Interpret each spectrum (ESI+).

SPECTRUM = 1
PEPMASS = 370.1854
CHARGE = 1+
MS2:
Ion at 335.1488, int. 10000 C18H23O6+ (H2O + NH3 lost); Ion at 353.1598, int. 6460 C18H25O7+ (NH3 lost); Ion at 289.1434, int. 5942 C17H21O4+ (CH7NO3 lost); Ion at 317.1384, int. 5757 C18H21O5+ (2 H2O + NH3 lost); Ion at 307.1538, int. 3916 C17H23O5+ (CH5NO2 lost);
Ion at 271.1330, int. 3359 C17H19O3+ (CH9NO4 lost); Ion at 335.1857, int. 2993; Ion at 208.1190, int. 2622; Ion at 243.1374, int. 2485 C16H19O2+; Ion at 317.1747, int. 2273;
Ion at 299.1278, int. 2170 C18H19O4+ (H9NO3 lost); Ion at 335.1119, int. 1858; Ion at 275.1279, int. 1698 C16H19O4+ (C2H9NO3 lost); Ion at 261.1487, int. 1658 C16H21O3+; Ion at 245.1529, int. 1538 C16H21O2+;
Ion at 293.1367, int. 1475 C16H21O5+ (C2H7NO2 lost); Ion at 229.1219, int. 1388 C15H17O2+; Ion at 247.1324, int. 1385 C15H19O3+; Ion at 307.1171, int. 1302 C16H19O6+ (C2H9NO lost); Ion at 353.1218, int. 1259;
Ion at 289.1076, int. 1166 C16H17O5+ (C2H11NO2 lost); Ion at 299.1641, int. 1162; Ion at 215.1069, int. 1149; Ion at 201.1265, int. 1113 C14H17O+; Ion at 173.0954, int. 1107 C12H13O+;
Ion at 273.1483, int. 1089 C17H21O3+ (CH7NO4 lost); Ion at 217.1219, int. 1089 C14H17O2+; Ion at 171.1164, int. 1083 C13H15+
Result: Ion C18H28NO7+, likely [M+NH4]+ of C18H24O7; structure open. RT = 5.5 min

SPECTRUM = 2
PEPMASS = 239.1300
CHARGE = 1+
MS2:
Ion at 239.1273, int. 10000 C13H19O4+ (precursor); Ion at 139.0751, int. 1509 C8H11O2+; Ion at 179.1063, int. 1219 C11H15O2+ (C2H4O2 lost); Ion at 221.1169, int. 835 C13H17O3+ (H2O lost); Ion at 193.1218, int. 731 C12H17O2+ (CH2O2 lost);
Ion at 133.1009, int. 721; Ion at 137.0958, int. 648 C9H13O+; Ion at 196.1328, int. 504; Ion at 161.0958, int. 497 C11H13O+ (C2H6O3 lost); Ion at 107.0854, int. 470 C8H11+;
Ion at 151.1115, int. 447 C10H15O+ (C3H4O3 lost); Ion at 175.1116, int. 436 C12H15O+ (CH2O2 + H2O lost); Ion at 109.1010, int. 366 C8H13+; Ion at 93.0697, int. 346 C7H9+; Ion at 111.0803, int. 344 C7H11O+;
Ion at 105.0697, int. 344 C8H9+; Ion at 119.0853, int. 344 C9H11+; Ion at 203.1064, int. 344 C13H15O2+ (2 H2O lost); Ion at 95.0854, int. 334 C7H11+; Ion at 138.0672, int. 316 C8H10O2+•;
Ion at 83.0491, int. 313 C5H7O+; Ion at 81.0699, int. 302 C6H9+; Ion at 109.0646, int. 293 C7H9O+; Ion at 137.0596, int. 250 C8H9O2+; Ion at 123.0802, int. 245 C8H11O+;
Ion at 121.1008, int. 240 C9H13+; Ion at 147.1165, int. 235 C11H15+ (C2H4O4 lost); Ion at 135.0802, int. 234 C9H11O+
Result: The ion is C13H19O4+. RT = 5.5 min

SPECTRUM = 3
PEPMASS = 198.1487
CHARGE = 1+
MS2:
Ion at 198.1482, int. 10000 C11H20NO2+ (precursor); Ion at 180.1378, int. 6279 C11H18NO+ (H2O lost); Ion at 152.1430, int. 2023 C10H18N+ (CH2O2 lost); Ion at 110.0962, int. 529 C7H12N+ (C4H8O2 lost); Ion at 109.1009, int. 412 C8H13+ (C3H7NO2 lost);
Ion at 138.0909, int. 250; Ion at 137.0958, int. 246; Ion at 170.1535, int. 246
Result: The ion is C11H20NO2+. RT = 5.4 min
